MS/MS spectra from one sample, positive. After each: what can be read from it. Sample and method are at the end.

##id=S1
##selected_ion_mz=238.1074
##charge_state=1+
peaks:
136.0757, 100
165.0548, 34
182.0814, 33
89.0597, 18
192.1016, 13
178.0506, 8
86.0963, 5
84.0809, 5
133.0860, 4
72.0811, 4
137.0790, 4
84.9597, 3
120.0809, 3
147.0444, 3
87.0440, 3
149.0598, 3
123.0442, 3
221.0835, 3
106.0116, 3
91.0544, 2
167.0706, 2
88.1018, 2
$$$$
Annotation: [M+H]+ of C12H15NO4; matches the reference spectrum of CCC(=O)NC(Cc1ccc(O)cc1)C(=O)O. Retention time: 103 s.
Assigned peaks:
  192.1016 C11H14NO2+ (CH2O2 lost)
  182.0814 C9H12NO3+ from *NC(Cc1ccc(O)cc1)C(=O)O
  165.0548 C9H9O3+ from *C(Cc1ccc(O)cc1)C(=O)O
  147.0444 C9H7O2+ (C3H9NO2 lost)
  136.0757 C8H10NO+ tyrosine immonium
  133.0860 C6H13O3+
  123.0442 C7H7O2+
  91.0544 C7H7+ benzyl/tropylium
  89.0597 C4H9O2+
  87.0440 C4H7O2+
  86.0963 C5H12N+
  72.0811 C4H10N+

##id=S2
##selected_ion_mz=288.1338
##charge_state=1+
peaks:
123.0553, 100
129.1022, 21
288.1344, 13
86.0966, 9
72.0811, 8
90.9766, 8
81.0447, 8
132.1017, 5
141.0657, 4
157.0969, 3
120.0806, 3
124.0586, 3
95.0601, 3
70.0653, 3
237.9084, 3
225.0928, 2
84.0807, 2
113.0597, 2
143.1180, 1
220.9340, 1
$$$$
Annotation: Ion formula C15H18N3O3+; adduct and structure open. Likely class: Carboxylic acids and derivatives. Retention time: 104 s.
Assigned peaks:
  288.1344 C15H18N3O3+ (precursor)
  141.0657 C6H9N2O2+
  129.1022 C6H13N2O+
  123.0553 C6H7N2O+
  86.0966 C5H12N+
  81.0447 C4H5N2+
  72.0811 C4H10N+

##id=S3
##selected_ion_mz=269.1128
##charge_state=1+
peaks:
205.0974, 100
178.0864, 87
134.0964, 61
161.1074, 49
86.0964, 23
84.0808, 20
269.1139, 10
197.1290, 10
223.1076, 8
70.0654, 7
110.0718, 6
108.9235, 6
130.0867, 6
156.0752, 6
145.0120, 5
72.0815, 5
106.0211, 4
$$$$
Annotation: C12H17N2O5+; most likely C12H16N2O5 as [M+H]+. No structure assigned. Likely class: Carboxylic acids and derivatives. Retention time: 105 s.
Candidates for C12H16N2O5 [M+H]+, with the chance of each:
  NC(CCCCn1c(C=O)ccc1C(=O)O)C(=O)O (in silico) 18%
  not listed 82%
Assigned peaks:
  269.1139 C12H17N2O5+ (precursor)
  223.1076 C11H15N2O3+ (CH2O2 lost)
  205.0974 C11H13N2O2+ (CH2O2 + H2O lost)
  197.1290 C10H17N2O2+ (C2O3 lost)
  178.0864 C10H12NO2+ (C2H5NO3 lost)
  161.1074 C10H13N2+
  134.0964 C9H12N+
  130.0867 C6H12NO2+
  86.0964 C5H12N+
  84.0808 C5H10N+
  72.0815 C4H10N+
  70.0654 C4H8N+

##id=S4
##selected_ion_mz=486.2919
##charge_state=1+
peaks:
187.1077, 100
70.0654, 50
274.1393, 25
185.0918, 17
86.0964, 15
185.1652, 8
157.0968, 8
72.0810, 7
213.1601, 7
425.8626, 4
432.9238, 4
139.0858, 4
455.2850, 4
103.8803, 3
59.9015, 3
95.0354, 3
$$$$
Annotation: C22H40N5O7+; most likely C22H39N5O7 as [M+H]+. No structure assigned. Likely class: Polypeptides. Retention time: 105 s.
Candidates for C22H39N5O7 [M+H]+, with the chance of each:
  CC(C)CC(NC(=O)C(N)C(C)C)C(=O)NC(CO)C(=O)N1CCCC1C(=O)NC(C)C(=O)O 11%
  CCC(C)C(NC(=O)C(N)C(C)C)C(=O)NC(CO)C(=O)N1CCCC1C(=O)NC(C)C(=O)O (in silico) 3%
  not listed 86%
Assigned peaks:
  274.1393 C11H20N3O5+
  213.1601 C11H21N2O2+
  187.1077 C8H15N2O3+
  185.1652 C10H21N2O+
  185.0918 C8H13N2O3+
  157.0968 C7H13N2O2+
  86.0964 C5H12N+
  72.0810 C4H10N+
  70.0654 C4H8N+

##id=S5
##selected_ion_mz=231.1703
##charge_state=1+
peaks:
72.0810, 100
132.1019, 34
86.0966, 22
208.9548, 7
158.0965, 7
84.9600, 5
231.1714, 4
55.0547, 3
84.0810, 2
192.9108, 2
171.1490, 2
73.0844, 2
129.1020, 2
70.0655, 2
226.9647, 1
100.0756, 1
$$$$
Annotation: C11H23N2O3+; most likely C11H22N2O3 as [M+H]+. No structure assigned. Likely class: Carboxylic acids and derivatives. Retention time: 108 s.
Candidates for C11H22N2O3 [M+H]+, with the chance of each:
  Valylleucine, CC(C)CC(NC(=O)C(N)C(C)C)C(=O)O 8%
  ValylIsoleucine, CCC(C)C(NC(=O)C(N)C(C)C)C(=O)O 5%
  not listed 87%
Assigned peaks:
  231.1714 C11H23N2O3+ (precursor)
  132.1019 C6H14NO2+ (C5H9NO lost)
  86.0966 C5H12N+
  72.0810 C4H10N+

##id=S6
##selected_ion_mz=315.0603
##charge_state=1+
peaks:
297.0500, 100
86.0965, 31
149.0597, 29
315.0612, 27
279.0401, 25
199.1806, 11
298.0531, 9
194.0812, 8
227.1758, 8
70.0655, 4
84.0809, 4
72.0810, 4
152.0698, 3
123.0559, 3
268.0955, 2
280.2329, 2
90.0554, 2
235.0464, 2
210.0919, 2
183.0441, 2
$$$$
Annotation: C15H11N2O6+; most likely C15H10N2O6 as [M+H]+. No structure assigned. Retention time: 109 s.
Assigned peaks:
  315.0612 C15H11N2O6+ (precursor)
  297.0500 C15H9N2O5+ (H2O lost)

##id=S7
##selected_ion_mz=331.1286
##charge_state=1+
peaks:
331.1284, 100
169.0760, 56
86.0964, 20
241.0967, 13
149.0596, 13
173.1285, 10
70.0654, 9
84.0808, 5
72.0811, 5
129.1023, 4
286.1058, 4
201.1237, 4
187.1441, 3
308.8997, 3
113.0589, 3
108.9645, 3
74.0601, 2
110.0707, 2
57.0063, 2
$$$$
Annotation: Formula only (level 4): C17H18N2O5, [M+H]+. Retention time: 109 s.
Assigned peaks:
  331.1284 C17H19N2O5+ (precursor)
  241.0967 C14H13N2O2+ (C3H6O3 lost)
  169.0760 C11H9N2+
  149.0596 C9H9O2+
  129.1023 C6H13N2O+
  113.0589 C6H9O2+
  86.0964 C5H12N+
  84.0808 C5H10N+
  72.0811 C4H10N+
  70.0654 C4H8N+

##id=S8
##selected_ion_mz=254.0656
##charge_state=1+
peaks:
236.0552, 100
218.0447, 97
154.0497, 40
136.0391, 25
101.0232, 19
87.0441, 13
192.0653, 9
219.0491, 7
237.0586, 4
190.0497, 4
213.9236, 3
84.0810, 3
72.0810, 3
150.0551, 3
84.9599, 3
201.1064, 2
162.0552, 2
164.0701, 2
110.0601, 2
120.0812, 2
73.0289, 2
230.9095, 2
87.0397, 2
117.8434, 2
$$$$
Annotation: C11H12NO6+; most likely C11H11NO6 as [M+H]+. No structure assigned. Likely class: Benzene and substituted derivatives. Retention time: 110 s.
Candidates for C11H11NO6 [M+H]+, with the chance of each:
  5-(3-carboxypropanoylamino)-2-hydroxybenzoic acid, O=C(O)CCC(=O)Nc1ccc(O)c(C(=O)O)c1 49%
  4-(3-carboxypropanoylamino)-2-hydroxybenzoic acid, O=C(O)CCC(=O)Nc1ccc(C(=O)O)c(O)c1 12%
  not listed 39%
Assigned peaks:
  236.0552 C11H10NO5+ (H2O lost)
  218.0447 C11H8NO4+ (2 H2O lost)
  192.0653 C10H10NO3+ (CH2O3 lost)
  190.0497 C10H8NO3+ (CH2O2 + H2O lost)
  154.0497 C7H8NO3+
  136.0391 C7H6NO2+
  101.0232 C4H5O3+
  87.0441 C4H7O2+

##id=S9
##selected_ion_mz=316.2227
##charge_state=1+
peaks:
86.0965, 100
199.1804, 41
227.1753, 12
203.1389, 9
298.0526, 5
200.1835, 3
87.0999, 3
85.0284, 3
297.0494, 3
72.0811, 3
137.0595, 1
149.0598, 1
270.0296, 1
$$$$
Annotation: C15H30N3O4+; most likely C15H29N3O4 as [M+H]+. No structure assigned. Likely class: Polypeptides. Retention time: 111 s.
Candidates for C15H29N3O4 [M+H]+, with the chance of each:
  Ile-Ile-Ala, CCC(C)C(N)C(=O)NC(C(=O)NC(C)C(=O)O)C(C)CC 6%
  Leu-Leu-Ala, CC(C)CC(N)C(=O)NC(CC(C)C)C(=O)NC(C)C(=O)O 6%
  Ile-Leu-Ala, CCC(C)C(N)C(=O)NC(CC(C)C)C(=O)NC(C)C(=O)O 6%
  Leu-Ile-Ala, CCC(C)C(NC(=O)C(N)CC(C)C)C(=O)NC(C)C(=O)O 5%
  not listed 77%
Assigned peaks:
  227.1753 C12H23N2O2+ (C3H7NO2 lost)
  203.1389 C9H19N2O3+
  199.1804 C11H23N2O+
  86.0965 C5H12N+

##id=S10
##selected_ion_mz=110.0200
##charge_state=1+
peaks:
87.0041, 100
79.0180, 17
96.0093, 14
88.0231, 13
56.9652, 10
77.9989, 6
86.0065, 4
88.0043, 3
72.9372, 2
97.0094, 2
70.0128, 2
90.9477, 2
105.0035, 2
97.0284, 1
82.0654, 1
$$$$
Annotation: No confident match or formula. Retention time: 111 s.

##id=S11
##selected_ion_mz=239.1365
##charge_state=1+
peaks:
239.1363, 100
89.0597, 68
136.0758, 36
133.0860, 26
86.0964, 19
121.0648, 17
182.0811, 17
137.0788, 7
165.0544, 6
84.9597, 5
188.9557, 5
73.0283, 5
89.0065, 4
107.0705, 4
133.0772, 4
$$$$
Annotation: C10H20N2NaO3+; most likely C10H20N2O3 as [M+Na]+. No structure assigned. Likely class: Carboxylic acids and derivatives. This ion alone may not settle the call. Retention time: 111 s.
Assigned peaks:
  239.1363 C10H20N2NaO3+ (precursor)
  136.0758 C8H10NO+
  133.0860 C6H13O3+
  121.0648 C8H9O+
  107.0705 C4H11O3+
  89.0597 C4H9O2+
  86.0964 C5H12N+
  73.0283 C3H5O2+

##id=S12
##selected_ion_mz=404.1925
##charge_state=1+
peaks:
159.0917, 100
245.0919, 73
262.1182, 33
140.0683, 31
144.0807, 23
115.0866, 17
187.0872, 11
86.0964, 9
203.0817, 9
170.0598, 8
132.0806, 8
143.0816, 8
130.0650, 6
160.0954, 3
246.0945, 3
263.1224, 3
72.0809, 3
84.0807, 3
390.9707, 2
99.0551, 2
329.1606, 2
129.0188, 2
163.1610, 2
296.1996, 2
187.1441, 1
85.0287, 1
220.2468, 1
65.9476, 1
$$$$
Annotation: C19H26N5O5+; most likely C19H25N5O5 as [M+H]+. No structure assigned. Likely class: Polypeptides. Retention time: 113 s.
Candidates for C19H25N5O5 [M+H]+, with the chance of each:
  CC(N)C(=O)NC(C)C(=O)NC(Cc1c[nH]c2ccccc12)C(=O)NCC(=O)O (in silico) 22%
  not listed 78%
Assigned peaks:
  262.1182 C13H16N3O3+
  245.0919 C13H13N2O3+
  203.0817 C11H11N2O2+
  187.0872 C11H11N2O+
  170.0598 C11H8NO+
  159.0917 C10H11N2+
  144.0807 C10H10N+
  143.0816 C6H11N2O2+
  132.0806 C9H10N+
  130.0650 C9H8N+
  115.0866 C5H11N2O+
  86.0964 C5H12N+

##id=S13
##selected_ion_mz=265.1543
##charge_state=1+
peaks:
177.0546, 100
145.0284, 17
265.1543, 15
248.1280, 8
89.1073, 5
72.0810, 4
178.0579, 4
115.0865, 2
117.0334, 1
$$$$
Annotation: Feruloylputrescine, C14H20N2O3, [M+H]+, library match (level 2). SMILES c1(OC)cc(C=CC(=O)NCCCCN)ccc1O. Compound class: Cinnamic acids and derivatives. Retention time: 113 s.
Assigned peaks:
  265.1543 C14H21N2O3+ (precursor)
  248.1280 C14H18NO3+ (NH3 lost)
  177.0546 C10H9O3+ feruloyl acylium
  145.0284 C9H5O2+
  117.0334 C8H5O+
  115.0865 C5H11N2O+ from *C(=O)NCCCCN
  89.1073 C4H13N2+ from *NCCCCN
  72.0810 C4H10N+ from *CCCCN

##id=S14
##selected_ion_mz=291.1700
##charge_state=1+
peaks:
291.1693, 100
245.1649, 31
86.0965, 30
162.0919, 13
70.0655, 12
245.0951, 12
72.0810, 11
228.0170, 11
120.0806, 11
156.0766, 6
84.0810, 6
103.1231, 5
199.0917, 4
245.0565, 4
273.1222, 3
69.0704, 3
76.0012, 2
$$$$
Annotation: C16H23N2O3+; most likely C16H22N2O3 as [M+H]+. No structure assigned. Retention time: 114 s.
Assigned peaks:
  291.1693 C16H23N2O3+ (precursor)
  245.1649 C15H21N2O+ (CH2O2 lost)
  162.0919 C10H12NO+
  120.0806 C8H10N+
  103.1231 C5H15N2+
  86.0965 C5H12N+
  84.0810 C5H10N+
  72.0810 C4H10N+
  70.0655 C4H8N+
  69.0704 C5H9+

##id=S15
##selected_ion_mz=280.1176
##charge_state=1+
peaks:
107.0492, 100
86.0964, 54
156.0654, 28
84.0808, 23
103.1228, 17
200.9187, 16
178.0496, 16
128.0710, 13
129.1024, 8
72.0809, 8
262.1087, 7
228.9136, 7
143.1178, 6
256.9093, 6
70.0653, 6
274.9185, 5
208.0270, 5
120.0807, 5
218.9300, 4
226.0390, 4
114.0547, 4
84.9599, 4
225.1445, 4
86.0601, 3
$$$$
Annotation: C14H18NO5+; most likely C14H17NO5 as [M+H]+. No structure assigned. Retention time: 118 s.
Assigned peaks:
  178.0496 C9H8NO3+
  156.0654 C7H10NO3+
  128.0710 C6H10NO2+
  120.0807 C8H10N+
  107.0492 C7H7O+
  86.0964 C5H12N+
  84.0808 C5H10N+
  72.0809 C4H10N+
  70.0653 C4H8N+

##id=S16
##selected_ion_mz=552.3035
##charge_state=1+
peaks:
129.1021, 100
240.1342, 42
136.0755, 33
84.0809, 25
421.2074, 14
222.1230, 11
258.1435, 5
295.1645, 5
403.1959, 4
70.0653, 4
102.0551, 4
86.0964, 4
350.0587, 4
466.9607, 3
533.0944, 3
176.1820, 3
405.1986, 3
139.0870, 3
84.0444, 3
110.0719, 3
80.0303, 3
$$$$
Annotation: C26H42N5O8+; most likely C26H41N5O8 as [M+H]+. No structure assigned. Likely class: Polypeptides. Retention time: 119 s.
Candidates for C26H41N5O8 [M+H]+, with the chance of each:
  CCC(C)C(NC(=O)C(Cc1ccc(O)cc1)NC(=O)C(CCCCN)NC(=O)C(N)CCC(=O)O)C(=O)O (in silico) 6%
  CC(C)CC(NC(=O)C(Cc1ccc(O)cc1)NC(=O)C(CCCCN)NC(=O)C(N)CCC(=O)O)C(=O)O (in silico) 5%
  not listed 89%
Assigned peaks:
  421.2074 C20H29N4O6+
  295.1645 C15H23N2O4+
  240.1342 C11H18N3O3+
  222.1230 C11H16N3O2+
  136.0755 C8H10NO+
  129.1021 C6H13N2O+
  84.0809 C5H10N+

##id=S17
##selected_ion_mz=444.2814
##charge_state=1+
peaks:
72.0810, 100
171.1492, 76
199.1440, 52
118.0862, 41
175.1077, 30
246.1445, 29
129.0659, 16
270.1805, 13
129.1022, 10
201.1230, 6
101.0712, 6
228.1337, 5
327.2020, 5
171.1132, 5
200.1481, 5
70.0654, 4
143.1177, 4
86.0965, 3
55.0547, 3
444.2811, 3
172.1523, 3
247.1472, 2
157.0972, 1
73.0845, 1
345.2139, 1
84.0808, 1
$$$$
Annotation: C20H38N5O6+; most likely C20H37N5O6 as [M+H]+. No structure assigned. Likely class: Polypeptides. Retention time: 122 s.
Candidates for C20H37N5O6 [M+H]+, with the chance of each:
  CC(NC(=O)C(NC(=O)C(N)C(C)C)C(C)C)C(=O)NCC(=O)NC(C(=O)O)C(C)C (in silico) 21%
  not listed 79%
Assigned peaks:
  444.2811 C20H38N5O6+ (precursor)
  327.2020 C15H27N4O4+
  270.1805 C13H24N3O3+
  246.1445 C10H20N3O4+
  228.1337 C10H18N3O3+
  201.1230 C9H17N2O3+
  199.1440 C10H19N2O2+
  175.1077 C7H15N2O3+
  171.1492 C9H19N2O+
  171.1132 C8H15N2O2+
  143.1177 C7H15N2O+
  129.1022 C6H13N2O+
  129.0659 C5H9N2O2+
  118.0862 C5H12NO2+
  101.0712 C4H9N2O+
  72.0810 C4H10N+
  70.0654 C4H8N+

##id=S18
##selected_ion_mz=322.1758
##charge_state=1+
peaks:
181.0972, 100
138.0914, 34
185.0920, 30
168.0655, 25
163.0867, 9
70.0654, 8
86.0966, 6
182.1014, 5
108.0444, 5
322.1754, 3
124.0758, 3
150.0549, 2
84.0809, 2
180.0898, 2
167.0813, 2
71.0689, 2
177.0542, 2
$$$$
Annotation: Best ion formula, uncertain: C16H24N3O4+. This ion alone may not settle the call. Retention time: 122 s.
Assigned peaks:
  322.1754 C16H24N3O4+ (precursor)
  185.0920 C8H13N2O3+
  181.0972 C9H13N2O2+
  168.0655 C8H10NO3+
  163.0867 C9H11N2O+
  138.0914 C8H12NO+
  108.0444 C6H6NO+
  86.0966 C5H12N+
  70.0654 C4H8N+

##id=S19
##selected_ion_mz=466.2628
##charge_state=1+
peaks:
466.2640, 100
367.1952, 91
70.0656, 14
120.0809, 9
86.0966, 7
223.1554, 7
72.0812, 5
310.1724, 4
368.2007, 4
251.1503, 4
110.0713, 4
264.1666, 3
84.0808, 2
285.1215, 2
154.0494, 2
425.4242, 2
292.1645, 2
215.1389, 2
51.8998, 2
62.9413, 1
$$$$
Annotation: C20H37N5NaO6+; most likely C20H37N5O6 as [M+Na]+. No structure assigned. Retention time: 122 s.
Assigned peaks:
  466.2640 C20H37N5NaO6+ (precursor)
  367.1952 C15H28N4NaO5+ (C5H9NO lost)
  310.1724 C10H24N5O6+
  251.1503 C12H19N4O2+
  223.1554 C11H19N4O+
  120.0809 C8H10N+
  110.0713 C5H8N3+
  86.0966 C5H12N+
  72.0812 C4H10N+
  70.0656 C4H8N+

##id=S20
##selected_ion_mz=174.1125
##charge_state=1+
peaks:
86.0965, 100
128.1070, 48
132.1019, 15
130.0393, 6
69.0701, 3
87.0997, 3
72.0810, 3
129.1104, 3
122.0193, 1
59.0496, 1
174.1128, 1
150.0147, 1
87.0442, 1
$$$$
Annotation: C8H16NO3+; most likely C8H15NO3 as [M+H]+. No structure assigned. Likely class: Carboxylic acids and derivatives. Retention time: 123 s.
Candidates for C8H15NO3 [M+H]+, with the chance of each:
  N-acetyl-l-leucine, CC(=O)NC(CC(C)C)C(=O)O 19%
  N-Acetyl-allo-isoleucine, CCC(C)C(NC(C)=O)C(=O)O 12%
  N-acetyl-d-norleucine, CCCCC(NC(C)=O)C(=O)O 10%
  not listed 59%
Assigned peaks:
  174.1128 C8H16NO3+ (precursor)
  132.1019 C6H14NO2+ (C2H2O lost)
  128.1070 C7H14NO+ (CH2O2 lost)
  86.0965 C5H12N+ (C3H4O3 lost)

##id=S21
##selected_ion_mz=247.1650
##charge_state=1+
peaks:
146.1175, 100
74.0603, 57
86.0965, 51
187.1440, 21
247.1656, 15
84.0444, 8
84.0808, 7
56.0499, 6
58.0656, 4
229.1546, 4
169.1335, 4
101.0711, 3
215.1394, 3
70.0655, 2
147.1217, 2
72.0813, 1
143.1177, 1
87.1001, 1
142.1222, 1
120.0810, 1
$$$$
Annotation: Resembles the [M+H]+ spectrum of Thr-Ile (CCC(C)C(NC(=O)C(N)C(C)O)C(=O)O, m/z 233.1496); the precursor differs by +CH2. Likely C11H22N2O4, observed as [M+H]+. Reads as one more CH2 (methylated form or homolog). The link is tentative. Retention time: 123 s.
Assigned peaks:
  247.1656 C11H23N2O4+ (precursor)
  229.1546 C11H21N2O3+ (H2O lost)
  215.1394 C10H19N2O3+ (CH4O lost)
  187.1440 C9H19N2O2+ (C2H4O2 lost)
  169.1335 C9H17N2O+ (C2H6O3 lost)
  146.1175 C7H16NO2+
  143.1177 C7H15N2O+
  142.1222 C8H16NO+
  120.0810 C8H10N+
  101.0711 C4H9N2O+
  86.0965 C5H12N+
  84.0808 C5H10N+
  84.0444 C4H6NO+
  74.0603 C3H8NO+
  72.0813 C4H10N+
  70.0655 C4H8N+
  58.0656 C3H8N+
  56.0499 C3H6N+

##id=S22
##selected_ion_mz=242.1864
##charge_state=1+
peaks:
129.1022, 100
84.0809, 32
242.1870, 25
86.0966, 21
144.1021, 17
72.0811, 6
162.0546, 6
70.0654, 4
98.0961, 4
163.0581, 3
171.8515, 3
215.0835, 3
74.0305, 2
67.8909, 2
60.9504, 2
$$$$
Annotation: Ion formula C12H24N3O2+; adduct and structure open. Likely class: Carboxylic acids and derivatives. Retention time: 125 s.
Candidates, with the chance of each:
  isoleucyl-lysine, CCC(C)C(N)C(=O)NC(CCCCN)C(=O)O as [M+H-H2O]+ 8%
  3-(4-aminobutyl)-6-(2-methylpropyl)piperazine-2,5-dione, CC(C)CC1NC(=O)C(CCCCN)NC1=O as [M+H]+ 8%
  not listed 84%
Assigned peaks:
  242.1870 C12H24N3O2+ (precursor)
  144.1021 C7H14NO2+ (C5H10N2 lost)
  129.1022 C6H13N2O+
  98.0961 C6H12N+
  86.0966 C5H12N+
  84.0809 C5H10N+
  72.0811 C4H10N+
  70.0654 C4H8N+

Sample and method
Species: Homo sapiens
Mass spectrometer: Q Exactive
Preparation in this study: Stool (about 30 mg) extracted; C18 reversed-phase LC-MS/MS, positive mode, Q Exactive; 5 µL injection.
Material: feces
Clinical group: inflammatory bowel disease
Method: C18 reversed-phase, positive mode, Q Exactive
Study: SEED - Hyperbaric
Keywords: stool
Accession: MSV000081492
